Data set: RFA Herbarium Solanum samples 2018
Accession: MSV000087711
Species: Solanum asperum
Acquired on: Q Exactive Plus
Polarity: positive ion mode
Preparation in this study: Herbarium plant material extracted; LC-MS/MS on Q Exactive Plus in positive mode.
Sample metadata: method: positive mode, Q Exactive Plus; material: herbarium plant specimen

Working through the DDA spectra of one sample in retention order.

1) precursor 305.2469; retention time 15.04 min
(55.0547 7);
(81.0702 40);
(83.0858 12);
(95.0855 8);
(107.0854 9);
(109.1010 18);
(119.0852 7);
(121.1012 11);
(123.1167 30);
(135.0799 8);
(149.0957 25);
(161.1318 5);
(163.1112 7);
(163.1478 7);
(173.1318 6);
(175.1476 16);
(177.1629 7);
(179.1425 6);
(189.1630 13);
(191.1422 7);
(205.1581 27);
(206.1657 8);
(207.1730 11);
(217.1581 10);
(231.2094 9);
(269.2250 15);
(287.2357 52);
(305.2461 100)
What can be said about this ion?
Ion formula C20H33O2+; adduct and structure open.
Peak formulas, by exact mass: 55.0547 C4H7+; 81.0702 C6H9+; 83.0858 C6H11+; 95.0855 C7H11+; 107.0854 C8H11+; 109.1010 C8H13+; 119.0852 C9H11+; 121.1012 C9H13+; 123.1167 C9H15+; 135.0799 C9H11O+; 149.0957 C10H13O+; 161.1318 C12H17+; 163.1112 C11H15O+; 163.1478 C12H19+; 173.1318 C13H17+; 175.1476 C13H19+; 177.1629 C13H21+; 179.1425 C12H19O+; 189.1630 C14H21+; 191.1422 C13H19O+; 205.1581 C14H21O+; 206.1657 C14H22O+•; 217.1581 C15H21O+ (C5H12O lost); 231.2094 C17H27+ (C3H6O2 lost); 269.2250 C20H29+ (2 H2O lost); 287.2357 C20H31O+ (H2O lost); 305.2461 precursor
Structure candidates for C20H32O2 [M+H]+, most likely first: C=CC(C)(O)CCC1=C(C)CC(=O)C2C(C)(C)CCCC12C: 0.39; C=CC(C)(O)CCC1(C)C2=C(C(=O)CC1C)C(C)(C)CCC2: 0.04; none of these: 0.57

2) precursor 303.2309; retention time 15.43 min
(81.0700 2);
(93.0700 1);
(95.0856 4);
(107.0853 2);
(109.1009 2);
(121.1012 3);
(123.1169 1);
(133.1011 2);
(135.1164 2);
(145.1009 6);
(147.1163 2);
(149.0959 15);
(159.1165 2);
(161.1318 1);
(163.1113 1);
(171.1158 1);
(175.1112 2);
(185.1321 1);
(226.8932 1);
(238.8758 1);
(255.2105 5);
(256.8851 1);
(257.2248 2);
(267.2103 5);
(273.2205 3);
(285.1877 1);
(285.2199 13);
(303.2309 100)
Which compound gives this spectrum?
Ion formula C20H31O2+; adduct and structure open.
Peak formulas, by exact mass: 81.0700 C6H9+; 93.0700 C7H9+; 95.0856 C7H11+; 107.0853 C8H11+; 109.1009 C8H13+; 121.1012 C9H13+; 123.1169 C9H15+; 133.1011 C10H13+; 135.1164 C10H15+; 145.1009 C11H13+; 147.1163 C11H15+; 149.0959 C10H13O+; 159.1165 C12H15+; 161.1318 C12H17+; 163.1113 C11H15O+; 171.1158 C13H15+; 175.1112 C12H15O+; 185.1321 C14H17+; 255.2105 C19H27+ (CH4O2 lost); 267.2103 C20H27+ (2 H2O lost); 273.2205 C19H29O+ (CH2O lost); 285.2199 C20H29O+ (H2O lost); 303.2309 precursor

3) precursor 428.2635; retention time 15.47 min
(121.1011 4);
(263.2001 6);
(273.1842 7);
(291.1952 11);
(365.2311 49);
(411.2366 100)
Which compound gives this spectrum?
C22H38NO7+; most likely C22H34O7 as [M+NH4]+. No structure assigned.
Peak formulas, by exact mass: 121.1011 C9H13+; 263.2001 C17H27O2+; 291.1952 C18H27O3+; 365.2311 C21H33O5+ (CH5NO2 lost); 411.2366 C22H35O7+ (NH3 lost)
Structure candidates for C22H34O7 [M+NH4]+, most likely first: CC(C)(CCCCc1cc(O)c(O)c(CCCCC(C)(C)C(=O)O)c1O)C(=O)O: 0.08; CC(C)(CCCCc1c(O)cc(O)c(O)c1CCCCC(C)(C)C(=O)O)C(=O)O: 0.06; CC(C)(CCCCc1cc(O)c(CCCCC(C)(C)C(=O)O)c(O)c1O)C(=O)O: 0.05; CC(C)(CCCCc1cc(O)c(O)c(O)c1CCCCC(C)(C)C(=O)O)C(=O)O: 0.04; none of these: 0.77

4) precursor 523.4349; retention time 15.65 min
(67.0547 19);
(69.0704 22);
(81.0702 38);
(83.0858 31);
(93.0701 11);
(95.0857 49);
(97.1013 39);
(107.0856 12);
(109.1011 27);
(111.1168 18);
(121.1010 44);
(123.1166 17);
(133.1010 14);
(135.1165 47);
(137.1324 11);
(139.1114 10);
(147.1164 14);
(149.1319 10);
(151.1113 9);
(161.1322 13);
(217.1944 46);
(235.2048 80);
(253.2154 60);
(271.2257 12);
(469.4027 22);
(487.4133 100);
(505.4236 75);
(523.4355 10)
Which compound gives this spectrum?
Ion formula C32H59O5+; adduct and structure open.
Peak formulas, by exact mass: 67.0547 C5H7+; 69.0704 C5H9+; 81.0702 C6H9+; 83.0858 C6H11+; 93.0701 C7H9+; 95.0857 C7H11+; 97.1013 C7H13+; 107.0856 C8H11+; 109.1011 C8H13+; 111.1168 C8H15+; 121.1010 C9H13+; 123.1166 C9H15+; 133.1010 C10H13+; 135.1165 C10H15+; 137.1324 C10H17+; 139.1114 C9H15O+; 147.1164 C11H15+; 149.1319 C11H17+; 151.1113 C10H15O+; 161.1322 C12H17+; 217.1944 C16H25+; 235.2048 C16H27O+; 253.2154 C16H29O2+; 271.2257 C16H31O3+; 469.4027 C32H53O2+ (3 H2O lost); 487.4133 C32H55O3+ (2 H2O lost); 505.4236 C32H57O4+ (H2O lost); 523.4355 precursor

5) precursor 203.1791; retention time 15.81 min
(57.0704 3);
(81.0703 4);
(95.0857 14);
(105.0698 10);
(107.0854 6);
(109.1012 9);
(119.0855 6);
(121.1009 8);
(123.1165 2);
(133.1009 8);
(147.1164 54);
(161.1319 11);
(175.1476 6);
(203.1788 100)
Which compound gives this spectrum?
Ion formula C15H23+; adduct and structure open.
Peak formulas, by exact mass: 57.0704 C4H9+; 81.0703 C6H9+; 95.0857 C7H11+; 105.0698 C8H9+ (C7H14 lost); 107.0854 C8H11+ (C7H12 lost); 109.1012 C8H13+ (C7H10 lost); 119.0855 C9H11+ (C6H12 lost); 121.1009 C9H13+ (C6H10 lost); 123.1165 C9H15+ (C6H8 lost); 133.1009 C10H13+ (C5H10 lost); 147.1164 C11H15+ (C4H8 lost); 161.1319 C12H17+ (C3H6 lost); 175.1476 C13H19+ (C2H4 lost); 203.1788 precursor

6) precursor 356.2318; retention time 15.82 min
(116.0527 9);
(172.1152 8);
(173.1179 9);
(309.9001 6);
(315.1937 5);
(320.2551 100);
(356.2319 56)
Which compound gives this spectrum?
No annotation.

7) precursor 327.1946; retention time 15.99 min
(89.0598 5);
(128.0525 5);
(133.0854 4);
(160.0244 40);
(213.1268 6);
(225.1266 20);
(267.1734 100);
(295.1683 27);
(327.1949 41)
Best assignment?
Ion formula C21H27O3+; adduct and structure open.
Peak formulas, by exact mass: 213.1268 C15H17O+; 225.1266 C16H17O+; 267.1734 C19H23O+ (C2H4O2 lost); 295.1683 C20H23O2+ (CH4O lost); 327.1949 precursor
Structure candidates, most likely first: COC(=O)C1(C)CCCC2(C)C1=CC(=O)c1cc(C(C)C)ccc12 as [M+H]+: 0.44; COC(=O)C1(C)CCCC2(C)c3ccc(C(C)C)cc3C(=O)C(O)C12 as [M+H-H2O]+: 0.16; none of these: 0.40

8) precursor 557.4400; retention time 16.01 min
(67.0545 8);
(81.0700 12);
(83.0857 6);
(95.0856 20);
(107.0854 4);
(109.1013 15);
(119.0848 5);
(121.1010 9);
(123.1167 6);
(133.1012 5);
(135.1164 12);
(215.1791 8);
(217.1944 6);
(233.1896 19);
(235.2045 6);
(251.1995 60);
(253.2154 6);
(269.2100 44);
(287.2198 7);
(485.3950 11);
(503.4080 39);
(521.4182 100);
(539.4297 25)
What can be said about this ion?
C32H61O7+; most likely C32H60O7 as [M+H]+. No structure assigned.
Peak formulas, by exact mass: 67.0545 C5H7+; 81.0700 C6H9+; 83.0857 C6H11+; 95.0856 C7H11+; 107.0854 C8H11+; 109.1013 C8H13+; 119.0848 C9H11+; 121.1010 C9H13+; 123.1167 C9H15+; 133.1012 C10H13+; 135.1164 C10H15+; 215.1791 C16H23+; 217.1944 C16H25+; 233.1896 C16H25O+; 235.2045 C16H27O+; 251.1995 C16H27O2+; 253.2154 C16H29O2+; 269.2100 C16H29O3+; 503.4080 C32H55O4+ (3 H2O lost); 521.4182 C32H57O5+ (2 H2O lost); 539.4297 C32H59O6+ (H2O lost)

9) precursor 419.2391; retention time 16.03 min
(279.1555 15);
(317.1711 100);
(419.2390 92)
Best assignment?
Ion formula C22H36NaO6+; adduct and structure open.
Peak formulas, by exact mass: 279.1555 C14H24NaO4+; 317.1711 C17H26NaO4+; 419.2390 precursor

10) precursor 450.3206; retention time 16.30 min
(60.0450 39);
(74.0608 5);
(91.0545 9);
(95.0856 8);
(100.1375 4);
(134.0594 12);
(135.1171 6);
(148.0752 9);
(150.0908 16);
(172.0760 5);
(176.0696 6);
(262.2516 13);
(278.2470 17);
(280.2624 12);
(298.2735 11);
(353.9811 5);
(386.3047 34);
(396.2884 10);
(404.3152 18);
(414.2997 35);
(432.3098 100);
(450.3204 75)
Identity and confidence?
C26H44NO5+; most likely C26H43NO5 as [M+H]+. No structure assigned.
Peak formulas, by exact mass: 60.0450 C2H6NO+; 74.0608 C3H8NO+; 91.0545 C7H7+; 95.0856 C7H11+; 134.0594 C8H8NO+; 135.1171 C10H15+; 148.0752 C9H10NO+; 150.0908 C9H12NO+; 172.0760 C11H10NO+; 176.0696 C10H10NO2+; 262.2516 C18H32N+; 278.2470 C18H32NO+; 280.2624 C18H34NO+; 298.2735 C18H36NO2+; 386.3047 C25H40NO2+ (CH2O2 + H2O lost); 396.2884 C26H38NO2+ (3 H2O lost); 404.3152 C25H42NO3+ (CH2O2 lost); 414.2997 C26H40NO3+ (2 H2O lost); 432.3098 C26H42NO4+ (H2O lost); 450.3204 precursor

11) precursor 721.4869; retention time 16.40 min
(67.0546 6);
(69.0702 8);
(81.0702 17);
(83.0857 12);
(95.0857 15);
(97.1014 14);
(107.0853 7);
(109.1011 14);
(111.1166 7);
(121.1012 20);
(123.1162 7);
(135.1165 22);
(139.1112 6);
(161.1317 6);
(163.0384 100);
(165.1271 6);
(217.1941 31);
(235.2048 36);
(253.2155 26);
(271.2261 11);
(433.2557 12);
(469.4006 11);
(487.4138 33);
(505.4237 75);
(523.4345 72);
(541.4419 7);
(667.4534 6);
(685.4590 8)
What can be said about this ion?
C41H69O10+; most likely C41H68O10 as [M+H]+. No structure assigned.
Peak formulas, by exact mass: 67.0546 C5H7+; 69.0702 C5H9+; 81.0702 C6H9+; 83.0857 C6H11+; 95.0857 C7H11+; 97.1014 C7H13+; 107.0853 C8H11+; 109.1011 C8H13+; 111.1166 C8H15+; 121.1012 C9H13+; 123.1162 C9H15+; 135.1165 C10H15+; 139.1112 C9H15O+; 161.1317 C12H17+; 163.0384 C9H7O3+; 165.1271 C11H17O+; 217.1941 C16H25+; 235.2048 C16H27O+; 253.2155 C16H29O2+; 271.2261 C16H31O3+; 487.4138 C32H55O3+; 505.4237 C32H57O4+; 523.4345 C32H59O5+

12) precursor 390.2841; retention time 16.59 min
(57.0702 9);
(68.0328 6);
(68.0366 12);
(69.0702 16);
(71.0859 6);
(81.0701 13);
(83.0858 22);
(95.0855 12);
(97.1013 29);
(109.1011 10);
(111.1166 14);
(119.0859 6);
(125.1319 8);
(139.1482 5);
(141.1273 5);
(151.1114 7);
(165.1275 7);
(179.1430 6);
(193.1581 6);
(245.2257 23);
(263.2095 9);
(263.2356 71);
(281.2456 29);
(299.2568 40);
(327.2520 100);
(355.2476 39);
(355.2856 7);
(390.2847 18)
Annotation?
C20H40NO6+; most likely C20H36O6 as [M+NH4]+. No structure assigned.
Peak formulas, by exact mass: 57.0702 C4H9+; 69.0702 C5H9+; 71.0859 C5H11+; 81.0701 C6H9+; 83.0858 C6H11+; 95.0855 C7H11+; 97.1013 C7H13+; 109.1011 C8H13+; 111.1166 C8H15+; 119.0859 C9H11+; 125.1319 C9H17+; 139.1482 C10H19+; 141.1273 C9H17O+; 151.1114 C10H15O+; 165.1275 C11H17O+; 179.1430 C12H19O+; 193.1581 C13H21O+; 245.2257 C18H29+; 263.2356 C18H31O+; 299.2568 C18H35O3+ (C2H5NO3 lost); 327.2520 C19H35O4+ (CH5NO2 lost); 355.2476 C20H35O5+ (H2O + NH3 lost); 390.2847 precursor

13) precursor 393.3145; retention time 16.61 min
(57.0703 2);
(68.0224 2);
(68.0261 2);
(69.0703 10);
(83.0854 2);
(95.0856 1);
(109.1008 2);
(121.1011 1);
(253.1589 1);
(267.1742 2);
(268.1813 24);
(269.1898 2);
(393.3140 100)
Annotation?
Ion formula C28H41O+; adduct and structure open.
Peak formulas, by exact mass: 57.0703 C4H9+; 69.0703 C5H9+; 83.0854 C6H11+; 95.0856 C7H11+; 109.1008 C8H13+; 121.1011 C9H13+; 253.1589 C18H21O+; 267.1742 C19H23O+; 268.1813 C19H24O+•; 269.1898 C19H25O+; 393.3140 precursor
Structure candidates for C28H40O [M+H]+, most likely first: CC(C)C(C)C=CC(C)C1CC=C2C3=C(CCC21C)C1(C)CCC(=O)C=C1CC3 (in silico): 0.10; none of these: 0.90

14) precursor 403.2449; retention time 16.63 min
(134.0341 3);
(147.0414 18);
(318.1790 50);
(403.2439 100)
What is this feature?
C22H36NaO5+; most likely C22H36O5 as [M+Na]+. No structure assigned. Another ion of the same compound would help confirm this.
Peak formulas, by exact mass: 147.0414 C7H8NaO2+; 318.1790 C17H27NaO4+•; 403.2439 precursor

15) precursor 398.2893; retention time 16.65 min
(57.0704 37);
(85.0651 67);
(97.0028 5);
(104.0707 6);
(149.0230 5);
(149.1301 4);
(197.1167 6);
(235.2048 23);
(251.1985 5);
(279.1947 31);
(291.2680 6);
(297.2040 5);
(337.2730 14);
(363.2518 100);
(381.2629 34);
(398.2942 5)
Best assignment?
C22H40NO5+; most likely C22H36O5 as [M+NH4]+. No structure assigned.
Peak formulas, by exact mass: 57.0704 C4H9+; 85.0651 C5H9O+; 149.0230 C8H5O3+; 197.1167 C11H17O3+; 235.2048 C16H27O+; 279.1947 C17H27O3+; 291.2680 C20H35O+; 337.2730 C21H37O3+ (CH3NO2 lost); 363.2518 C22H35O4+ (H2O + NH3 lost); 381.2629 C22H37O5+ (NH3 lost); 398.2942 precursor

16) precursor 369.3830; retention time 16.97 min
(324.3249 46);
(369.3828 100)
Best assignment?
C23H49N2O+; most likely C23H48N2O as [M+H]+. No structure assigned.
Peak formulas, by exact mass: 324.3249 C21H42NO+ (C2H7N lost); 369.3828 precursor
Structure candidates for C23H48N2O [M+H]+, most likely first: Stearamidopropyl dimethylamine, CCCCCCCCCCCCCCCCCC(=O)NCCCN(C)C: 0.46; N-[3-(dimethylamino)propyl]-16-methylheptadecanamide, CC(C)CCCCCCCCCCCCCCC(=O)NCCCN(C)C: 0.29; N-[1-(dimethylamino)propan-2-yl]octadecanamide, CCCCCCCCCCCCCCCCCC(=O)NC(C)CN(C)C: 0.04; none of these: 0.21

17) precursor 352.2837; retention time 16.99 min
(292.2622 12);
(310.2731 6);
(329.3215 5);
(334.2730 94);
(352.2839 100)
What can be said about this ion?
Ion formula C21H38NO3+; adduct and structure open.
Peak formulas, by exact mass: 292.2622 C19H34NO+ (C2H4O2 lost); 310.2731 C19H36NO2+ (C2H2O lost); 334.2730 C21H36NO2+ (H2O lost); 352.2839 precursor

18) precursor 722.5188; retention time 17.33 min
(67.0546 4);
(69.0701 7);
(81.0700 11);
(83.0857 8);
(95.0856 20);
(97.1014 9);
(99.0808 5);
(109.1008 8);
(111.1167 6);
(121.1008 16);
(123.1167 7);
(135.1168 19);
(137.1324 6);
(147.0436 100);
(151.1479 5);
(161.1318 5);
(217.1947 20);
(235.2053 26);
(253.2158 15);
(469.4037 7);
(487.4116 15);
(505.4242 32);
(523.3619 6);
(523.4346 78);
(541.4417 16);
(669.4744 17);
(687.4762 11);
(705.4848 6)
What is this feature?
C41H72NO9+; most likely C41H68O9 as [M+NH4]+. No structure assigned.
Peak formulas, by exact mass: 67.0546 C5H7+; 69.0701 C5H9+; 81.0700 C6H9+; 83.0857 C6H11+; 95.0856 C7H11+; 97.1014 C7H13+; 99.0808 C6H11O+; 109.1008 C8H13+; 111.1167 C8H15+; 121.1008 C9H13+; 123.1167 C9H15+; 135.1168 C10H15+; 137.1324 C10H17+; 147.0436 C9H7O2+; 151.1479 C11H19+; 161.1318 C12H17+; 217.1947 C16H25+; 235.2053 C16H27O+; 253.2158 C16H29O2+; 469.4037 C32H53O2+; 505.4242 C32H57O4+; 523.3619 C30H51O7+; 523.4346 C32H59O5+

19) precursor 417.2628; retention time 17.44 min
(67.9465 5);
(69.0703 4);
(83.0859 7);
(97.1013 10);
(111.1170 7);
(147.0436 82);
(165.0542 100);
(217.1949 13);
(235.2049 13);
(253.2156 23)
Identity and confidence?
Tentative composition C25H37O5+.
Peak formulas, by exact mass: 69.0703 C5H9+; 83.0859 C6H11+; 97.1013 C7H13+; 111.1170 C8H15+; 147.0436 C9H7O2+; 165.0542 C9H9O3+; 217.1949 C16H25+; 235.2049 C16H27O+; 253.2156 C16H29O2+

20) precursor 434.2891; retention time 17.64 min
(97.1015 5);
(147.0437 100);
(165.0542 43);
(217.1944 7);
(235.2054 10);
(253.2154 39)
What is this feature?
Ion formula C25H40NO5+; adduct and structure open. Class: Cinnamic acids and derivatives.
Peak formulas, by exact mass: 97.1015 C7H13+; 147.0437 C9H7O2+; 165.0542 C9H9O3+; 217.1944 C16H25+; 235.2054 C16H27O+; 253.2154 C16H29O2+

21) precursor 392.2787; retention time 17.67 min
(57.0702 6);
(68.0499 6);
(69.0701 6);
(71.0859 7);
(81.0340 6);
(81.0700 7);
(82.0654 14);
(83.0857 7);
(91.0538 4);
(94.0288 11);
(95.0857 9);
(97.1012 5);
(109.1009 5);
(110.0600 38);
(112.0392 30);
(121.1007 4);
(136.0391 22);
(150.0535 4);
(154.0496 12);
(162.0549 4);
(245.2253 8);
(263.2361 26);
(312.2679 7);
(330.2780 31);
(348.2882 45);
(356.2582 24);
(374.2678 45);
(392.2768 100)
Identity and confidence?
Ion formula C23H38NO4+; adduct and structure open.
Peak formulas, by exact mass: 57.0702 C4H9+; 68.0499 C4H6N+; 69.0701 C5H9+; 71.0859 C5H11+; 81.0340 C5H5O+; 81.0700 C6H9+; 82.0654 C5H8N+; 83.0857 C6H11+; 91.0538 C7H7+; 94.0288 C5H4NO+; 95.0857 C7H11+; 97.1012 C7H13+; 109.1009 C8H13+; 110.0600 C6H8NO+; 112.0392 C5H6NO2+; 121.1007 C9H13+; 136.0391 C7H6NO2+; 154.0496 C7H8NO3+; 162.0549 C9H8NO2+; 245.2253 C18H29+; 263.2361 C18H31O+; 312.2679 C22H34N+ (CH4O4 lost); 330.2780 C22H36NO+ (CH2O3 lost); 356.2582 C23H34NO2+ (2 H2O lost); 374.2678 C23H36NO3+ (H2O lost); 392.2768 precursor

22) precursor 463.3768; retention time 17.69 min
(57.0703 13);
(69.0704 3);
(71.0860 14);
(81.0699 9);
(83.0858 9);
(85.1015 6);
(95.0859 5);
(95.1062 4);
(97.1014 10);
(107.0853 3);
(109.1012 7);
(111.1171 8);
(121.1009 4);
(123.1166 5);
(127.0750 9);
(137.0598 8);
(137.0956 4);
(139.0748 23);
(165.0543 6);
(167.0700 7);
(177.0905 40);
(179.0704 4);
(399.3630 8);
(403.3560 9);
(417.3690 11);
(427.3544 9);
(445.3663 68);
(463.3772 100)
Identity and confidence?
C29H51O4+; most likely C29H50O4 as [M+H]+. No structure assigned.
Peak formulas, by exact mass: 57.0703 C4H9+; 69.0704 C5H9+; 71.0860 C5H11+; 81.0699 C6H9+; 83.0858 C6H11+; 85.1015 C6H13+; 95.0859 C7H11+; 97.1014 C7H13+; 107.0853 C8H11+; 109.1012 C8H13+; 111.1171 C8H15+; 121.1009 C9H13+; 123.1166 C9H15+; 127.0750 C7H11O2+; 137.0598 C8H9O2+; 137.0956 C9H13O+; 139.0748 C8H11O2+; 165.0543 C9H9O3+; 167.0700 C9H11O3+; 177.0905 C11H13O2+; 179.0704 C10H11O3+; 403.3560 C27H47O2+ (C2H4O2 lost); 445.3663 C29H49O3+ (H2O lost); 463.3772 precursor
Structure candidates for C29H50O4 [M+H]+, most likely first: Alpha-Tocospiro A, CC(=O)C1(O)C(C)=C(C)C(=O)C12CCC(C)(CCCC(C)CCCC(C)CCCC(C)C)O2: 0.06; CC(=O)C12OC(C)(CCCC(C)CCCC(C)CCCC(C)C)CCC1(O)C(=O)C(C)=C2C: 0.05; CC1=C(C)C(=O)C2(CCC(C)(O)CCCC(C)CCCC(C)CCCC(C)C)OC2(C)C1=O: 0.03; none of these: 0.86
